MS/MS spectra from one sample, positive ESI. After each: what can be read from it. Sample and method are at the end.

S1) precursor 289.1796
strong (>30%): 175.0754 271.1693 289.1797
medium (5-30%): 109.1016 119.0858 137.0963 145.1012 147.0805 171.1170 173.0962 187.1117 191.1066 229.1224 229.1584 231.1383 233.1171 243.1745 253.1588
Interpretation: Assigned ions: 271.1693 C18H23O2+, 233.1171 C14H17O3+, 231.1383 C15H19O2+, 175.0754 C11H11O2+. The ion is C18H25O3+. (p = 1.00). RT 567 s.
Possible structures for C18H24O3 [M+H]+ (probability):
  CC(=O)C=CC=C(C)C=CC1=C(C)C(=O)C(O)CC1(C)C 0.11
  none of these 0.89

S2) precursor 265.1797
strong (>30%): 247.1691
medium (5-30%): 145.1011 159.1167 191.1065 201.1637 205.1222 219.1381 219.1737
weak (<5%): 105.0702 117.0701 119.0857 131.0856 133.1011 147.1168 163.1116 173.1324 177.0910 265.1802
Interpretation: Peaks explained: 247.1691 C16H23O2+, 201.1637 C15H21+, 159.1167 C12H15+. C16H25O3+; most likely C16H24O3 as [M+H]+. No structure assigned. (p = 0.90). RT 568 s.

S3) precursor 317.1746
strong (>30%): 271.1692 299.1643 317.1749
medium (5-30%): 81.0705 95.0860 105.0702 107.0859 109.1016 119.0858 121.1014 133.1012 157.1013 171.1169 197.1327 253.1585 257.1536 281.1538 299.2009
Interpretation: Main product ions: 299.1643 C19H23O3+, 271.1692 C18H23O2+. The ion is C19H25O4+. (p = 1.00). RT 569 s.

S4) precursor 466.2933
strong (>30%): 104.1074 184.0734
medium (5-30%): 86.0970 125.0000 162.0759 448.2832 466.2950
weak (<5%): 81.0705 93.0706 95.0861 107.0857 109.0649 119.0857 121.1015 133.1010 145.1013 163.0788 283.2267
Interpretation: Assigned ions: 448.2832 C22H43NO6P+, 184.0734 C5H15NO4P+, 162.0759 C6H12NO4+, 125.0000 C2H6O4P+, 104.1074 C5H14NO+, 86.0970 C5H12N+. Fragments are those of a lysophosphatidylcholine. Mass fits LPC 14:1, C22H44NO7P, as [M+H]+. RT 569 s.

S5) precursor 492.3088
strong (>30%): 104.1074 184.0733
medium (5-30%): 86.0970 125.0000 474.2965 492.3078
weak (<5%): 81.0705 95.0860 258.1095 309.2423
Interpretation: Fragments: 184.0733 C5H15NO4P+, 104.1074 C5H14NO+. [M+H]+ of LPC 16:2, C24H46NO7P (rule-based lipid annotation). RT 573 s.

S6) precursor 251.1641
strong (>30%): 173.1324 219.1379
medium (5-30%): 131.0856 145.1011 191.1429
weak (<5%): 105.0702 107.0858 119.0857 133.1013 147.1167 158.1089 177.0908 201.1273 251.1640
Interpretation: Main product ions: 219.1379 C14H19O2+, 173.1324 C13H17+. C15H23O3+; most likely C15H22O3 as [M+H]+. No structure assigned. (p = 0.96). RT 574 s.
Possible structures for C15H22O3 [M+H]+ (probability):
  C=C1C2CCC(C)(C)C1CCC(=O)C2C(=O)OC 0.06
  3-(2-adamantyl)-2-(methoxymethyl)prop-2-enoic acid, COCC(=CC1C2CC3CC(C2)CC1C3)C(=O)O 0.04
  none of these 0.90

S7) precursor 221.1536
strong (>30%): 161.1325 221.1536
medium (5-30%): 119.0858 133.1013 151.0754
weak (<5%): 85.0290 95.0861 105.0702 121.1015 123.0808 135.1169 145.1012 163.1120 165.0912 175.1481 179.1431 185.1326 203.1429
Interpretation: Assigned ions: 203.1429 C14H19O+, 179.1431 C12H19O+, 175.1481 C13H19+, 161.1325 C12H17+, 151.0754 C9H11O2+, 119.0858 C9H11+. The ion is C14H21O2+. (p = 1.00). RT 577 s.

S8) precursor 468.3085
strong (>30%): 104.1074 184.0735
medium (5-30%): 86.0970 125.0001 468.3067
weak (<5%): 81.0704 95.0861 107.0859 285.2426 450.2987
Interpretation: Fragment formulas: 184.0735 C5H15NO4P+, 104.1074 C5H14NO+. Level 3: LPC 14:0 | C22H46NO7P | [M+H]+. RT 577 s.

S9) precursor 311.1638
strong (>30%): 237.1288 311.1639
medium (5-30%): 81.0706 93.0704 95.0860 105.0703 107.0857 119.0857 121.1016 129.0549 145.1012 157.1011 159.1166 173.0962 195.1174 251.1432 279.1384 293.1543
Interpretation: Fragments: 237.1288 C17H17O+, 95.0860 C7H11+, 81.0706 C6H9+. The ion is C20H23O3+. (p = 1.00). RT 580 s.
Possible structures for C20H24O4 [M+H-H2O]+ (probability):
  Crocetin, CC(C=CC=C(C)C(=O)O)=CC=CC=C(C)C=CC=C(C)C(=O)O 0.13
  none of these 0.87

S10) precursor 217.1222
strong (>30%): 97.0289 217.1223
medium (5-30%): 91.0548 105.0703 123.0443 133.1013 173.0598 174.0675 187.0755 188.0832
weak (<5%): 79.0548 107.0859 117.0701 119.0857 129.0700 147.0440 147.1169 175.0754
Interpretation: The ion is C14H17O2+. (p = 1.00). RT 584 s.

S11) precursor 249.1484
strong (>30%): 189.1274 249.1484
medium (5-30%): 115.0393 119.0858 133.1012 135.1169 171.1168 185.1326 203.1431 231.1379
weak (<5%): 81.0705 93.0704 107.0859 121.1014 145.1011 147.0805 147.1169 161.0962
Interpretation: Fragments: 231.1379 C15H19O2+, 203.1431 C14H19O+, 189.1274 C13H17O+. The ion is C15H21O3+. (p = 1.00). RT 584 s.

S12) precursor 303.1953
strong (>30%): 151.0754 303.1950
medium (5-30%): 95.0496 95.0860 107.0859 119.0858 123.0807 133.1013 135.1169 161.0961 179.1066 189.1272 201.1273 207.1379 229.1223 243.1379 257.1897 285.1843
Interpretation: Assigned ions: 207.1379 C13H19O2+, 179.1066 C11H15O2+, 161.0961 C11H13O+, 151.0754 C9H11O2+, 123.0807 C8H11O+, 95.0860 C7H11+. The ion is C19H27O3+. (p = 1.00). RT 585 s.

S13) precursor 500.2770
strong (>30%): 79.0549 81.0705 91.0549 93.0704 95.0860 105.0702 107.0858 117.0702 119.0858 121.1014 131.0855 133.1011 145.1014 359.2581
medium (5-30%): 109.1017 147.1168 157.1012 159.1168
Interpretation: Fragments: 359.2581 C23H35O3+, 131.0855 C10H11+, 95.0860 C7H11+, 93.0704 C7H9+, 91.0549 C7H7+, 81.0705 C6H9+. [M+H]+ of LPE 20:5, C25H42NO7P (rule-based lipid annotation). RT 586 s.

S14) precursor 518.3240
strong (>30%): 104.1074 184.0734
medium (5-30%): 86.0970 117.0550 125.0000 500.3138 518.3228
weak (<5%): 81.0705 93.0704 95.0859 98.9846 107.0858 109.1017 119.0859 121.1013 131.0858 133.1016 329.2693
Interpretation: Assigned ions: 184.0734 C5H15NO4P+, 125.0000 C2H6O4P+, 104.1074 C5H14NO+, 86.0970 C5H12N+. LPC 18:3, C26H48NO7P, [M+H]+; lysophosphatidylcholine by its class-specific fragments. RT 586 s.

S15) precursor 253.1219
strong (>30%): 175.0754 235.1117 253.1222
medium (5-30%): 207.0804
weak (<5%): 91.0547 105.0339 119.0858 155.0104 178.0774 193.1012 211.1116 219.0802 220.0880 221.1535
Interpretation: Peaks explained: 235.1117 C17H15O+, 175.0754 C11H11O2+. C17H17O2+; most likely C17H16O2 as [M+H]+. No structure assigned. (p = 0.99). RT 586 s.

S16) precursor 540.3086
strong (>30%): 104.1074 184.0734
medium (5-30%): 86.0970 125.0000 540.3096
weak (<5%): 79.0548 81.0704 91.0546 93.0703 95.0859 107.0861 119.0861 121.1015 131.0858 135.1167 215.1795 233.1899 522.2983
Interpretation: Assigned ions: 184.0734 C5H15NO4P+, 125.0000 C2H6O4P+, 104.1074 C5H14NO+, 86.0970 C5H12N+. Fragments are those of a lysophosphatidylcholine. Mass fits LPC 20:6, C28H46NO7P, as [M+H]+. RT 586 s.

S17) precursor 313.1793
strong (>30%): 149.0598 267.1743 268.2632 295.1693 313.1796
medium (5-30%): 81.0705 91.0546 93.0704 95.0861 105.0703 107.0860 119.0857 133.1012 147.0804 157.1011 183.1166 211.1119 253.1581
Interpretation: The ion is C20H25O3+. (p = 1.00). RT 587 s.

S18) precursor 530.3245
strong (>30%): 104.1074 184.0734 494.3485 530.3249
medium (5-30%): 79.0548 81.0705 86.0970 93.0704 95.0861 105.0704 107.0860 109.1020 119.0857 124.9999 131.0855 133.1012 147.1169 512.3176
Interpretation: Fragment formulas: 184.0734 C5H15NO4P+, 104.1074 C5H14NO+, 86.0970 C5H12N+. [M+H]+ of LPC 19:4, C27H48NO7P (rule-based lipid annotation). RT 589 s.

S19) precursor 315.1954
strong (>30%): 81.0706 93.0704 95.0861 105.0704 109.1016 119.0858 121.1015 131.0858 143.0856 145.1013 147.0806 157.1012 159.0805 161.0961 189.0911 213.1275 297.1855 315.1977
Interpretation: Main product ions: 297.1855 C20H25O2+, 189.0911 C12H13O2+, 161.0961 C11H13O+, 95.0861 C7H11+. The ion is C20H27O3+. (p = 1.00). RT 589 s.

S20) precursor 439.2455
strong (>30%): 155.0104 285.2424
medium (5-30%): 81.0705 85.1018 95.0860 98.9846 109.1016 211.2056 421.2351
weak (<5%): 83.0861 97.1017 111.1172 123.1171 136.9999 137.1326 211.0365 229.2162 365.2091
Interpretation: Fragment formulas: 285.2424 C17H33O3+, 155.0104 C3H8O5P+, 98.9846 H4O4P+, 95.0860 C7H11+. The ion is C20H40O8P+. (p = 0.97). RT 590 s.

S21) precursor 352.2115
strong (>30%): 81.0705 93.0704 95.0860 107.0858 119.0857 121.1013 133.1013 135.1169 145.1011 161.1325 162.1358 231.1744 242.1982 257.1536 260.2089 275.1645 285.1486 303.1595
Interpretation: Main product ions: 303.1595 C18H23O4+, 285.1486 C18H21O3+, 275.1645 C17H23O3+, 257.1536 C17H21O2+. The ion is C19H30NO5+. (p = 1.00). RT 591 s.

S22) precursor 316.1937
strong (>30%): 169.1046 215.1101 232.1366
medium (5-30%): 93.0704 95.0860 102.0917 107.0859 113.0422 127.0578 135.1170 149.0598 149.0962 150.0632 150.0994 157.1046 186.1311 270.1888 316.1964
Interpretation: Peaks explained: 232.1366 C11H22NO2S+, 215.1101 C11H19O2S+, 169.1046 C10H17S+. C16H30NO3S+; most likely C16H29NO3S as [M+H]+. No structure assigned. (p = 0.93). RT 593 s.

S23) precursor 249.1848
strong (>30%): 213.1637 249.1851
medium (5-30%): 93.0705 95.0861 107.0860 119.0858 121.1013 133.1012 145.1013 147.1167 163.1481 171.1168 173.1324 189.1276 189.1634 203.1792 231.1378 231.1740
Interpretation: Peaks explained: 213.1637 C16H21+, 189.1276 C13H17O+, 147.1167 C11H15+, 95.0861 C7H11+. The ion is C16H25O2+. (p = 1.00). RT 594 s.

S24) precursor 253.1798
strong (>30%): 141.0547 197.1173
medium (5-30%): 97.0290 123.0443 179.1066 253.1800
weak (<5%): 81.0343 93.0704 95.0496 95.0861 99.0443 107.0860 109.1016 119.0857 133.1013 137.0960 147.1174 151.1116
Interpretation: Fragment formulas: 197.1173 C11H17O3+, 179.1066 C11H15O2+, 141.0547 C7H9O3+, 123.0443 C7H7O2+, 97.0290 C5H5O2+, 95.0496 C6H7O+. The ion is C15H25O3+. May be an in-source fragment. (p = 1.00). RT 595 s.

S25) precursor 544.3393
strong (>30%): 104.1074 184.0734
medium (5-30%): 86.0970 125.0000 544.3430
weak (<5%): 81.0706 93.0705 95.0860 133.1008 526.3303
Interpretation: Fragments: 184.0734 C5H15NO4P+, 104.1074 C5H14NO+, 86.0970 C5H12N+. Level 3: LPC 20:4 | C28H50NO7P | [M+H]+. RT 598 s.

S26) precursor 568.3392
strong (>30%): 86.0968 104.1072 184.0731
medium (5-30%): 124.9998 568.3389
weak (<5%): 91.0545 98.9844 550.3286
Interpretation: LPC 22:6, C30H50NO7P, [M+H]+; lysophosphatidylcholine by its class-specific fragments. RT 599 s.

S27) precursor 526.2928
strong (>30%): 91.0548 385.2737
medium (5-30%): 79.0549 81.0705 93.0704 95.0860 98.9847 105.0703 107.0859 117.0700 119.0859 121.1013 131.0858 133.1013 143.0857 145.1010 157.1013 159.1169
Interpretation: Main product ions: 93.0704 C7H9+, 91.0548 C7H7+. Lipid: LPE 22:6 (C27H44NO7P, [M+H]+). RT 599 s.

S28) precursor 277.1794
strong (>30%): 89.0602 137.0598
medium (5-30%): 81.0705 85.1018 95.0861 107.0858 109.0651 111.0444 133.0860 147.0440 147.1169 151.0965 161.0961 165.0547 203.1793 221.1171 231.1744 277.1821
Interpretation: C17H25O3+; most likely C17H24O3 as [M+H]+. No structure assigned. (p = 0.93). RT 601 s.
Possible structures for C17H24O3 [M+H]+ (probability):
  3,5-Di-tert-butyl-4-hydroxycinnamic acid, (E)-, CC(C)(C)c1cc(C=CC(=O)O)cc(C(C)(C)C)c1O 0.16
  none of these 0.84

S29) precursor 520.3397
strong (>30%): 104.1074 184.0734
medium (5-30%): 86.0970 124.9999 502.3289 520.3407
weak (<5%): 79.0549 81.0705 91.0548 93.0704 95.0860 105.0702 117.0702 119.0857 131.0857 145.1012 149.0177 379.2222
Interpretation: Main product ions: 184.0734 C5H15NO4P+, 104.1074 C5H14NO+, 86.0970 C5H12N+. Level 3: LPC 18:2 | C26H50NO7P | [M+H]+. RT 603 s.

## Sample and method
Source given for the study: environmental samples
Acquired on: Q Exactive
Preparation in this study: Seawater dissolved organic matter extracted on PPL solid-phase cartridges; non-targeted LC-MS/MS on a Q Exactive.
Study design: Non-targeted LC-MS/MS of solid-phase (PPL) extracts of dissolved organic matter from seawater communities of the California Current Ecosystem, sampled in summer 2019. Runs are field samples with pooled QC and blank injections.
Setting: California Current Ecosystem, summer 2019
Extract: PPL solid-phase extraction
Material: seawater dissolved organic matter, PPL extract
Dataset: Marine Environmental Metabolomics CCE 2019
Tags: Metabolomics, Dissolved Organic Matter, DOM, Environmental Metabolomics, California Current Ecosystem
